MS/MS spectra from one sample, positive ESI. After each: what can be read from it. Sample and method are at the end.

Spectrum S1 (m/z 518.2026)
147.044/4% C9H7O2+
177.054/4% C10H9O3+
189.090/2%
205.049/8% C11H9O4+
218.079/4% C12H12NO3+
219.102/7% C13H15O3+
236.091/31% C12H14NO4+
237.093/6%
325.109/5% C12H21O10+
338.137/2%
356.150/100% C20H22NO5+
357.152/18%
358.153/5%
518.204/8% C26H32NO10+ precursor
Likely formula C26H31NO10 ([M+H]+, ion C26H32NO10+). Likely class: Flavonoids. It comes off at 3.7 min.

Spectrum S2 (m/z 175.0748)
78.047/10%
91.054/17% C7H7+ loss of C4H4O2
103.054/40% C8H7+ loss of C3H4O2
104.061/53%
105.045/4%
105.065/6%
107.048/5% C7H7O+ loss of C4H4O
115.054/49% C9H7+ loss of C2H4O2
116.057/10%
117.070/7% C9H9+ loss of C2H2O2
128.062/26%
129.071/6% C10H9+ loss of CH2O2
131.049/26% C9H7O+ loss of C2H4O
132.056/100%
133.060/8%
145.065/3%
147.078/7%
155.060/7%
160.050/45%
161.055/3%
173.058/3%
175.073/4% C11H11O2+ precursor
Ion formula C11H11O2+; adduct and structure open. It comes off at 3.8 min.

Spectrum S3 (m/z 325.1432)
103.053/6% C8H7+
117.069/4%
119.085/11% C9H11+
128.061/5%
129.068/7% C10H9+
131.048/11% C9H7O+
132.056/17%
137.059/35% C8H9O2+
138.063/5%
141.070/4%
147.079/25% C10H11O+
160.052/13%
161.058/5%
163.074/7% C10H11O2+
169.064/8% C12H9O+
175.075/100% C11H11O2+
176.078/9%
186.067/5%
187.075/4% C12H11O2+
201.092/6% C13H13O2+
323.145/4%
325.141/5% C20H21O4+ precursor
Ion formula C20H21O4+; adduct and structure open. It comes off at 3.8 min.

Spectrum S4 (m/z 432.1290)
91.054/3%
106.028/13% C6H4NO+
109.028/2%
119.048/7% C8H7O+
121.065/3%
123.043/5% C7H7O2+
124.039/24% C6H6NO2+
147.043/100% C9H7O2+
148.046/9%
165.055/2%
250.069/6% C12H12NO5+
268.081/14% C12H14NO6+
Likely formula C21H21NO9 ([M+H]+, ion C21H22NO9+). It comes off at 3.9 min.
Structure candidates for C21H21NO9 [M+H]+, most likely first: O=C(C=Cc1ccc(O)cc1)OC1OC(COC(=O)c2cccnc2)C(O)C(O)C1O (in silico) 0.15; O=C(C=Cc1ccc(O)cc1)OCC1OC(OC(=O)c2cccnc2)C(O)C(O)C1O (in silico) 0.04; none of these 0.81

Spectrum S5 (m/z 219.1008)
115.053/25% C9H7+
128.061/29%
129.069/56% C10H9+ loss of C3H6O3
130.074/12%
131.049/17% C9H7O+ loss of C4H8O2
131.085/34% C10H11+ loss of C3H4O3
141.070/52% C11H9+ loss of C2H6O3
144.055/12%
145.064/39% C10H9O+ loss of C3H6O2
146.072/13%
155.058/10%
157.065/21% C11H9O+ loss of C2H6O2
158.072/51%
159.045/14% C10H7O2+ loss of C3H8O
159.078/12%
169.065/13% C12H9O+ loss of CH6O2
173.059/19% C11H9O2+ loss of C2H6O
174.067/100%
175.071/25%
186.066/25%
189.091/35% C12H13O2+ loss of CH2O
201.091/24% C13H13O2+ loss of H2O
Ion formula C13H15O3+; adduct and structure open. It comes off at 3.9 min.

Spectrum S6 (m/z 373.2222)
95.085/16% C7H11+
107.086/14% C8H11+
109.100/78% C8H13+
119.085/19% C9H11+
121.101/13% C9H13+
123.080/12% C8H11O+
123.116/11% C9H15+
133.100/18% C10H13+
135.116/100% C10H15+
136.119/9%
137.096/23% C9H13O+
149.131/11% C11H17+
151.111/12% C10H15O+
151.148/27% C11H19+
153.126/8% C10H17O+
175.148/48% C13H19+
176.152/8%
193.158/68% C13H21O+
194.163/7%
211.169/38% C13H23O2+
287.055/57%
288.057/10%
Likely formula C19H32O7 ([M+H]+, ion C19H33O7+). It comes off at 4.1 min.

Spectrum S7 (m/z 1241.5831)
85.028/5% C4H5O2+
127.039/6% C6H7O3+
145.049/24% C6H9O4+
163.060/37% C6H11O5+
165.090/4%
271.206/13% C19H27O+
289.092/4%
289.216/100% C19H29O2+
290.220/20%
325.113/26% C12H21O10+
326.117/4%
413.306/13% C27H41O3+
414.309/4%
431.316/41% C27H43O4+
432.319/13%
451.270/22% C25H39O7+
452.273/6%
593.369/27%
594.372/9%
755.422/9%
756.425/4%
1241.584/13% C57H93O29+ precursor
Ion formula C57H93O29+; adduct and structure open. Likely class: Steroids and steroid derivatives. It comes off at 4.2 min.

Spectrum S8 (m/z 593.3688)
85.029/2%
113.060/6% C6H9O2+
123.080/4%
135.115/2%
145.050/3%
147.080/2%
147.116/4%
159.114/2%
161.132/27% C12H17+
162.136/5%
165.091/2%
179.106/2%
253.195/13% C19H25+
271.205/13% C19H27O+
272.213/3%
287.057/3%
289.216/100% C19H29O2+
290.219/23%
291.224/2%
431.315/14% C27H43O4+
432.319/2%
593.376/2%
Ion formula C33H53O9+; adduct and structure open. Likely class: Steroids and steroid derivatives. It comes off at 4.2 min.

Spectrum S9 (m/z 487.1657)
85.028/4% C4H5O2+
97.027/3%
127.038/6% C6H7O3+
133.101/2%
137.059/100% C8H9O2+
138.063/15%
145.048/13% C6H9O4+
151.111/4% C10H15O+
163.058/5% C6H11O5+
168.138/6%
169.121/10% C10H17O2+
170.127/2%
180.137/2%
186.148/3%
198.150/3%
209.076/2%
322.201/2%
355.170/5%
Ion formula C18H31O15+; adduct and structure open. It comes off at 4.2 min.

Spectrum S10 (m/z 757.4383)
85.029/5% C4H5O2+
109.064/5% C7H9O+
115.075/10% C6H11O2+
127.039/7% C6H7O3+
145.049/9% C6H9O4+
161.132/14% C12H17+
167.106/10% C10H15O2+
253.195/36% C19H25+
254.198/8%
271.205/57% C19H27O+
272.209/12%
283.243/4% C21H31+
289.216/61% C19H29O2+
290.219/10%
301.252/4% C21H33O+
451.270/100% C25H39O7+
452.274/27%
453.279/4%
595.384/45% C33H55O9+
596.389/18%
597.395/4%
757.439/22% C39H65O14+ precursor
Ion formula C39H65O14+; adduct and structure open. It comes off at 4.2 min.

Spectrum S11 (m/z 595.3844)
115.075/5% C6H11O2+
127.038/3%
161.132/20% C12H17+
167.105/4%
253.195/8% C19H25+
271.206/10% C19H27O+
289.216/100% C19H29O2+
290.220/18%
291.223/2%
433.332/19% C27H45O4+
434.336/6%
595.384/5% C33H55O9+ precursor
Likely formula C33H54O9 ([M+H]+, ion C33H55O9+). Likely class: Steroids and steroid derivatives. It comes off at 4.2 min.

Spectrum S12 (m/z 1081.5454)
85.028/8% C4H5O2+
97.027/4%
115.075/7% C6H11O2+
127.038/10% C6H7O3+
145.049/30% C6H9O4+
163.059/36% C6H11O5+
167.106/5% C10H15O2+
253.193/7% C19H25+
271.205/20% C19H27O+
272.210/6%
289.216/100% C19H29O2+
290.219/24%
325.114/12% C12H21O10+
415.319/13% C27H43O3+
416.324/3%
433.332/39% C27H45O4+
434.334/10%
451.269/14% C25H39O7+
595.385/13% C33H55O9+
596.391/5%
919.491/9%
1081.542/28% C51H85O24+ precursor
Ion formula C51H85O24+; adduct and structure open. Likely class: Steroids and steroid derivatives. It comes off at 4.3 min.

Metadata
Organism listed for the study: Homo sapiens
Instrument: maXis
Extract: ethanol
Method: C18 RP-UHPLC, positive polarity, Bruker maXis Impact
Material: chili.pepper
Study: CIAO C18-LC-MS/MS Positive Polarity
